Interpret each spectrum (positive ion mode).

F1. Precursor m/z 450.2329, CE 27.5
235.1327 100 C14H19O3+
253.1441 73 C14H21O4+
217.1218 71 C14H17O2+
121.0650 68 C8H9O+
93.0703 51 C7H9+
81.0705 41 C6H9+
147.1169 31 C11H15+
85.0290 29 C4H5O2+
109.0653 28 C7H9O+
175.1119 28 C12H15O+
97.0655 25 C6H9O+
70.0658 24
79.0547 24 C6H7+
107.0858 23 C8H11+
121.1012 22 C9H13+
69.0706 22 C5H9+
95.0860 20 C7H11+
157.1014 20 C12H13+
91.0549 20 C7H7+
119.0858 20 C9H11+
193.1217 19 C12H17O2+
105.0701 18 C8H9+
86.0972 17
173.0959 17 C12H13O+
84.0814 17
288.0577 16
95.0494 16 C6H7O+
199.1117 16 C14H15O+
ID: Ion formula C20H36NO10+; adduct and structure open. (p = 0.99).

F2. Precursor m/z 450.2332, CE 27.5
253.1433 100 C14H21O4+
165.1274 93 C11H17O+
147.1168 87 C11H15+
229.1432 63 C12H21O4+
318.0684 51
105.0702 32 C8H9+
81.0704 30 C6H9+
123.1169 26 C9H15+
107.0860 25 C8H11+
119.0859 22 C9H11+
317.0653 22
235.1329 21 C14H19O3+
121.1012 21 C9H13+
93.0704 17 C7H9+
193.1219 17 C12H17O2+
109.0651 15 C7H9O+
70.0660 13
95.0857 13 C7H11+
217.1213 13
123.0806 12 C8H11O+
183.1376 12 C11H19O2+
149.0960 12 C10H13O+
73.0290 12 C3H5O2+
120.0809 12
69.0706 11 C5H9+
121.0650 11 C8H9O+
189.1273 10 C13H17O+
86.0969 10
ID: C20H36NO10+; most likely C20H32O10 as [M+NH4]+. No structure assigned. (p = 0.94).

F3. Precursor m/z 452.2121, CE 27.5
81.0705 100 C6H9+
169.1223 90 C10H17O2+
79.0549 19 C6H7+
70.0659 19
71.0499 16 C4H7O+
146.0599 8
151.1117 8 C10H15O+
85.0289 8 C4H5O2+
123.1169 7 C9H15+
83.0496 7 C5H7O+
127.0393 5 C6H7O3+
109.1015 5 C8H13+
107.0859 5 C8H11+
69.0343 4 C4H5O+
72.0815 4
136.0758 4
91.0548 3
157.0974 3
97.0289 3
187.1332 3
87.0081 3
105.0187 3
139.1118 3
55.0550 3
69.0705 3
86.0969 3
81.0341 3
87.0557 3
ID: C19H34NO11+; most likely C19H30O11 as [M+NH4]+. No structure assigned. (p = 0.96).

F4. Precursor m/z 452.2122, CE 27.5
169.1223 100 C10H17O2+
93.0704 76 C7H9+
85.0290 52 C4H5O2+
111.0808 50 C7H11O+
151.1116 48 C10H15O+
81.0704 45 C6H9+
187.1328 40 C10H19O3+
70.0660 37
105.0703 34 C8H9+
133.1012 24 C10H13+
127.0391 24 C6H7O3+
290.0630 23 C11H14O9+•
87.0082 23 C3H3O3+
59.0500 22 C3H7O+
69.0342 21 C4H5O+
97.0290 21 C5H5O2+
288.0574 18 C7H14NO11+
107.0858 18 C8H11+
120.0809 17
81.0342 17 C5H5O+
87.0448 16 C4H7O2+
123.1170 15 C9H15+
105.0186 15 C3H5O4+
86.0969 15
91.0546 15 C7H7+
145.0493 14 C6H9O4+
289.0602 13
109.0287 13 C6H5O2+
ID: Ion formula C19H34NO11+; adduct and structure open. (p = 0.99).

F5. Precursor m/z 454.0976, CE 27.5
206.0446 100 C10H8NO4+
178.0497 63 C9H8NO3+
132.0443 7 C8H6NO+
85.0290 6 C4H5O2+
127.0391 5 C6H7O3+
69.0343 5 C4H5O+
81.0341 5 C5H5O+
109.0287 4
97.0289 3
207.0479 3
87.0082 2
70.0659 2
159.0291 2
100.1122 2
454.0966 2 C19H20NO12+ (precursor)
145.0495 2
292.1169 2
69.9971 2
179.0536 1
99.0444 1
105.0185 1
227.1760 1
73.0290 1
86.0969 1
ID: Ion formula C19H20NO12+; adduct and structure open. (p = 0.99).

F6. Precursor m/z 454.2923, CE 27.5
313.2733 100 C19H37O3+
62.0608 23 C2H8NO+
57.0707 18 C4H9+
71.0862 12 C5H11+
282.2788 12 C18H36NO+
85.1018 8 C6H13+
95.0861 8 C7H11+
155.0103 6 C3H8O5P+
393.2406 6 C19H38O6P+ (loss of C2H7NO)
81.0705 5 C6H9+
98.9847 5 H4O4P+
83.0861 4 C6H11+
69.0705 4
109.1016 4
57.0344 3
67.0550 3
314.2773 3
239.2367 2
216.0633 2
97.1015 2
436.2819 1
55.0550 1
123.1167 1
124.0158 1
142.0266 1
198.0517 1
257.2455 1
ID: [M+H]+ of LPE 16:0, C21H44NO7P (rule-based lipid annotation).

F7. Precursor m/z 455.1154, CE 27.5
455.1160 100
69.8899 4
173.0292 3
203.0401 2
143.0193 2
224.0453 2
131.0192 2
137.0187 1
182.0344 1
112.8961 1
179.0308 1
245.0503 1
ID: Unknown.

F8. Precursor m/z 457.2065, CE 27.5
209.1535 100 C13H21O2+
191.1430 99 C13H19O+
69.0343 51 C4H5O+
165.0911 27 C10H13O2+
173.1327 24 C13H17+
85.0291 20 C4H5O2+
125.0962 19 C8H13O+
135.0805 17 C9H11O+
121.1014 16 C9H13+
107.0858 15 C8H11+
127.0390 12 C6H7O3+
95.0859 12 C7H11+
149.0964 11 C10H13O+
81.0704 11 C6H9+
87.0083 11 C3H3O3+
109.1016 10 C8H13+
133.1018 10 C10H13+
105.0703 10 C8H9+
67.0550 9 C5H7+
109.0650 9 C7H9O+
135.1169 9 C10H15+
97.0292 9 C5H5O2+
119.0856 9 C9H11+
123.1170 9 C9H15+
91.0549 9 C7H7+
131.0858 9 C10H11+
69.0705 8 C5H9+
81.0339 8 C5H5O+
ID: Ion formula C22H33O10+; adduct and structure open. (p = 0.99).

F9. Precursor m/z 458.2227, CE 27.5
117.0912 100 C6H13O2+
85.0289 38 C4H5O2+
99.0808 37 C6H11O+
71.0499 31 C4H7O+
145.0496 17 C6H9O4+
97.0286 12 C5H5O2+
70.0659 9
69.0341 9 C4H5O+
127.0393 9 C6H7O3+
164.0703 6 C9H10NO2+
163.0601 5 C6H11O5+
72.0814 5
136.0755 5
61.0292 4 C2H5O2+
84.0812 4
86.0968 4
81.0339 3
109.0287 3
91.0395 3
98.9754 3
108.0809 2
129.1021 2
210.1106 2
110.0713 2
91.0548 2
149.8369 2
320.1112 2
333.8923 2
ID: C18H36NO12+; most likely C18H32O12 as [M+NH4]+. No structure assigned. (p = 0.93).

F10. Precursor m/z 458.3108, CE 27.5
127.0390 100 C6H7O3+
99.0445 61 C5H7O2+
81.0704 56 C6H9+
95.0860 44 C7H11+
109.0287 43 C6H5O2+
97.0289 43 C5H5O2+
67.0549 42 C5H7+
81.0341 39 C5H5O+
69.0341 35 C4H5O+
93.0704 33 C7H9+
79.0548 31 C6H7+
109.1013 24 C8H13+
107.0855 21 C8H11+
121.1012 20 C9H13+
338.2761 19
423.2714 19
145.0493 18 C6H9O4+
91.0545 18 C7H7+
55.0185 17 C3H3O+
69.0705 17 C5H9+
261.2208 17 C18H29O+
135.1166 16 C10H15+
85.0287 15 C4H5O2+
105.0699 14 C8H9+
55.0549 13 C4H7+
120.9661 11
73.0289 11 C3H5O2+
131.0851 11 C10H11+
ID: C24H44NO7+; most likely C24H40O7 as [M+NH4]+. No structure assigned. (p = 0.99).

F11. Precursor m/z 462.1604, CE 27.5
120.0446 100 C7H6NO+
85.0290 90 C4H5O2+
138.0548 70 C7H8NO2+
264.0864 33 C13H14NO5+
97.0289 27 C5H5O2+
69.0342 25 C4H5O+
127.0390 23 C6H7O3+
198.0542 21 C12H8NO2+
145.0494 17 C6H9O4+
132.0441 14 C8H6NO+
162.0549 11 C9H8NO2+
180.0652 10 C9H10NO3+
81.0341 10 C5H5O+
134.0598 10 C8H8NO+
282.0965 9
61.0290 8 C2H5O2+
246.0757 8 C13H12NO4+
109.0286 8 C6H5O2+
86.0968 8 C5H12N+
110.0601 7 C6H8NO+
228.0659 6 C13H10NO3+
70.0656 6 C4H8N+
200.0703 6 C12H10NO2+
99.0444 5 C5H7O2+
92.0499 5 C6H6N+
57.0343 5 C3H5O+
84.0813 5 C5H10N+
163.0599 5
ID: Ion formula C19H28NO12+; adduct and structure open. Likely class: Benzene and substituted derivatives. (p = 1.00).

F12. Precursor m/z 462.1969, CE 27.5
179.1065 100 C11H15O2+
121.1013 7 C9H13+
105.0702 6 C8H9+
91.0547 5 C7H7+
149.0960 5 C10H13O+
93.0703 5 C7H9+
137.0596 4 C8H9O2+
109.0652 4
131.0856 4
73.0291 3
151.1115 3
69.0343 3
85.0288 3
121.0651 3
123.0806 2
177.1023 2
107.0492 2
97.0288 2
79.0549 2
151.0752 2
115.0390 2
119.0858 2
180.1103 2
116.0621 1
167.1068 1
55.0186 1
145.0493 1
164.0829 1
ID: Ion formula probably C20H32NO11+. (p = 0.66).

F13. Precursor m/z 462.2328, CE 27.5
133.1012 100 C10H13+
105.0702 21
73.0291 15 C3H5O2+
85.0290 9 C4H5O2+
97.0288 7 C5H5O2+
69.0342 4 C4H5O+
133.0498 4 C5H9O4+
145.0495 4 C6H9O4+
91.0547 4 C7H7+
115.0391 4
131.0855 4 C10H11+
127.0391 3 C6H7O3+
247.1327 3 C15H19O3+
147.1168 3
57.0343 3 C3H5O+
175.1119 2
61.0292 2 C2H5O2+
134.1045 2
229.1223 2
117.0703 1 C9H9+
187.1118 1
199.1116 1
118.0779 1
93.0704 1
317.0657 1
55.0186 1 C3H3O+
81.0706 1
67.0548 1
ID: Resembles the [M+NH4]+ spectrum of Rosarin (OCC1OC(OCC2OC(OCC=Cc3ccccc3)C(O)C(O)C2O)C(O)C1O, m/z 446.2021); the precursor differs by +CH4. Formula C21H32O10, [M+NH4]+. The scaffold is a hypothesis. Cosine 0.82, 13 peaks.

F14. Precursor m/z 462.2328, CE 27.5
133.1012 100 C10H13+
105.0702 21
73.0291 15 C3H5O2+
85.0290 9 C4H5O2+
97.0288 7 C5H5O2+
69.0342 4 C4H5O+
133.0498 4 C5H9O4+
145.0495 4 C6H9O4+
91.0547 4 C7H7+
115.0391 4
131.0855 4 C10H11+
127.0391 3 C6H7O3+
247.1327 3 C15H19O3+
147.1168 3
57.0343 3 C3H5O+
175.1119 2
61.0292 2 C2H5O2+
134.1045 2
229.1223 2
117.0703 1 C9H9+
187.1118 1
199.1116 1
118.0779 1
93.0704 1
317.0657 1
55.0186 1 C3H3O+
81.0706 1
67.0548 1
ID: Level 3: related to the [M+NH4]+ ion of Rosarin, OCC1OC(OCC2OC(OCC=Cc3ccccc3)C(O)C(O)C2O)C(O)C1O, with +CH4 (+16.0313 Da). So [M+NH4]+ of C21H32O10. The formula is firmer than the structure. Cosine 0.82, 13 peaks.

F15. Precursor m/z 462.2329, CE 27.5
133.1012 100 C10H13+
105.0702 71 C8H9+
85.0290 47 C4H5O2+
115.0392 45 C5H7O3+
97.0288 45 C5H5O2+
69.0342 43 C4H5O+
133.0496 41 C5H9O4+
87.0446 31 C4H7O2+
57.0343 15 C3H5O+
301.0711 11
145.0494 9 C6H9O4+
127.0390 9 C6H7O3+
150.0759 8 C5H12NO4+
73.0291 8 C3H5O2+
286.0464 5
70.0657 5
100.1124 4
81.0340 4
81.0704 4
247.1328 4
86.0968 4
157.1008 3
55.0549 3
197.0441 3
61.0291 3
241.0696 3
259.0804 3
75.0446 3
ID: C21H36NO10+; most likely C21H32O10 as [M+NH4]+. No structure assigned. Likely class: Prenol lipids. (p = 0.97).
Chance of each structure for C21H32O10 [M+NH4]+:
CC(C)c1ccc(COC2OC(COC3OCC(O)(CO)C3O)C(O)C(O)C2O)cc1 (in silico), p=0.15
CC(C)c1ccc(COC2OC(COC3OCC(O)C(O)C3O)C(O)C(O)C2O)cc1, p=0.11
none of these, p=0.74

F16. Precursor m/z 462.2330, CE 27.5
133.1012 100 C10H13+
105.0702 71 C8H9+
69.0342 45 C4H5O+
85.0290 45 C4H5O2+
97.0288 40 C5H5O2+
115.0391 39 C5H7O3+
133.0495 38 C5H9O4+
301.0708 26
87.0446 24 C4H7O2+
57.0343 16 C3H5O+
286.0471 14
73.0291 11 C3H5O2+
127.0391 8 C6H7O3+
150.0759 7 C5H12NO4+
145.0493 7 C6H9O4+
70.0659 4
285.0389 4
197.0440 4 C9H9O5+
86.0969 4
100.1123 4
109.0286 4
301.1069 3
81.0704 3
131.0856 3
55.0550 3
145.1010 3
61.0291 3
175.1116 3
ID: C21H36NO10+; most likely C21H32O10 as [M+NH4]+. No structure assigned. Likely class: Prenol lipids. (p = 0.96).
Chance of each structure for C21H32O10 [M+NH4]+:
CC(C)c1ccc(COC2OC(COC3OCC(O)(CO)C3O)C(O)C(O)C2O)cc1 (in silico), p=0.15
CC(C)c1ccc(COC2OC(COC3OCC(O)C(O)C3O)C(O)C(O)C2O)cc1, p=0.11
none of these, p=0.74

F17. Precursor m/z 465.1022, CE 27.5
303.0497 100 C15H11O7+
85.0290 7 C4H5O2+
229.0497 5 C13H9O4+
153.0182 5 C7H5O4+
137.0233 4 C7H5O3+
257.0444 4 C14H9O5+
61.0292 3 C2H5O2+
304.0539 3
69.0341 3 C4H5O+
97.0289 3 C5H5O2+
165.0181 2 C8H5O4+
201.0546 2 C12H9O3+
69.9930 2
127.0392 2 C6H7O3+
285.0396 1 C15H9O6+
81.0341 1 C5H5O+
109.0286 1 C6H5O2+
121.0287 1 C7H5O2+
145.0490 1 C6H9O4+
274.0467 1
91.0395 1 C3H7O3+
247.0605 1 C13H11O5+
ID: Level 2: Hyperoside | C21H20O12 | [M+H]+ | O=c1c(OC2OC(CO)C(O)C(O)C2O)c(-c2ccc(O)c(O)c2)oc2cc(O)cc(O)c12 Ambiguous: Isoquercitroside (O=c1c(OC2OC(C(O)CO)C(O)C2O)c(-c2ccc(O)c(O)c2)oc2cc(O)cc(O)c12) fits too. Compound class: Phenylpropanoids and polyketides > Flavonoids. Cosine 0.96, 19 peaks.

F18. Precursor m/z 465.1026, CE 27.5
303.0495 100 C15H11O7+
229.0494 5 C13H9O4+
153.0182 4 C7H5O4+
137.0233 4
257.0443 3
304.0529 2
165.0183 2
447.1758 2
201.0546 2
85.0290 2
465.1024 2 C21H21O12+ (precursor)
285.0392 1
315.1332 1
111.0079 1
121.0287 1
429.1646 1
274.0471 1
183.0288 1
ID: Ion formula C21H21O12+; adduct and structure open. Likely class: Flavonoids. (p = 1.00).

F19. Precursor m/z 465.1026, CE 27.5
303.0496 100 C15H11O7+
85.0290 19 C4H5O2+
69.0342 8 C4H5O+
153.0181 6 C7H5O4+
97.0288 6 C5H5O2+
229.0495 5 C13H9O4+
127.0391 4 C6H7O3+
137.0233 4 C7H5O3+
257.0443 4 C14H9O5+
81.0342 3 C5H5O+
61.0292 3 C2H5O2+
165.0184 3 C8H5O4+
145.0493 2 C6H9O4+
109.0285 2 C6H5O2+
201.0541 2 C12H9O3+
304.0515 2
465.1053 2 C21H21O12+ (precursor)
285.0395 2 C15H9O6+
87.0447 2
57.0343 1 C3H5O+
70.0659 1
274.0470 1
345.0613 1
81.0705 1
121.0285 1 C7H5O2+
73.0292 1 C3H5O2+
99.0445 1
183.0285 1 C8H7O5+
ID: Level 2: Hyperoside | C21H20O12 | [M+H]+ | O=c1c(OC2OC(CO)C(O)C(O)C2O)c(-c2ccc(O)c(O)c2)oc2cc(O)cc(O)c12 The spectrum does not separate it from Isoquercitroside (O=c1c(OC2OC(C(O)CO)C(O)C2O)c(-c2ccc(O)c(O)c2)oc2cc(O)cc(O)c12). Class: Phenylpropanoids and polyketides / Flavonoids. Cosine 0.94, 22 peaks.

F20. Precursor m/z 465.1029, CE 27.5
303.0495 100 C15H11O7+
229.0493 5 C13H9O4+
153.0181 5 C7H5O4+
137.0232 4
447.1764 3
257.0440 3
165.0183 2
201.0544 2
315.1333 2
465.1024 2 C21H21O12+ (precursor)
85.0289 2
285.0388 2
304.0523 2
121.0285 1
429.1659 1
111.0079 1
316.1407 1
ID: Ion formula C21H21O12+; adduct and structure open. Likely class: Flavonoids. (p = 1.00).

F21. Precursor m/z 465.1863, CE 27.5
303.1337 100 C16H19N2O4+
285.1232 71 C16H17N2O3+
267.1127 63 C16H15N2O2+
239.1177 27 C15H15N2O+
206.0838 22 C14H10N2+•
211.1227 11 C14H15N2+
224.0942 11 C14H12N2O+•
221.1073 10 C15H13N2+
196.0991 10
238.1099 9
85.0290 8 C4H5O2+
223.0864 7 C14H11N2O+
69.0343 6 C4H5O+
272.1153 6
220.0993 4
237.1020 4
97.0289 4
227.0815 4
257.1290 4
197.1059 4
194.0967 3
195.0907 3
241.0972 3
304.1377 3
286.1275 2
209.0708 2
239.0831 2
465.1931 2
ID: C22H29N2O9+; most likely C22H28N2O9 as [M+H]+. No structure assigned. (p = 0.92).

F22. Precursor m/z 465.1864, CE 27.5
465.1866 100 C22H29N2O9+ (precursor)
447.1759 74 C22H27N2O8+ (loss of H2O)
429.1654 37 C22H25N2O7+ (loss of 2 H2O)
315.1337 31 C17H19N2O4+
316.1412 19 C17H20N2O4+•
399.1552 16 C21H23N2O6+ (loss of CH6O3)
299.1386 13 C17H19N2O3+
375.1548 12 C19H23N2O6+ (loss of C3H6O3)
411.1541 11 C19H25NO9+•
255.1127 10 C15H15N2O2+
303.1340 8 C16H19N2O4+
227.1180 7 C14H15N2O+
303.0492 7
297.1227 7
269.1287 6 C16H17N2O2+
201.1026 6 C12H13N2O+
215.1176 5 C13H15N2O+
287.1367 5
343.1280 5
383.1599 5 C21H23N2O5+ (loss of CH6O4)
213.1007 5
229.0971 5 C13H13N2O2+
148.0754 5 C9H10NO+
448.1775 5
120.0810 5 C8H10N+
199.0870 4 C12H11N2O+
241.0977 4 C14H13N2O2+
285.1233 4 C16H17N2O3+
ID: Ion formula probably C22H29N2O9+. (p = 0.81).

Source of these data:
Source given for the study: Opuntia dillenii
Mass spectrometer: Q Exactive
Data set: Reference metabolome of Opuntia dillenii, several tissues, redundant spectra removed
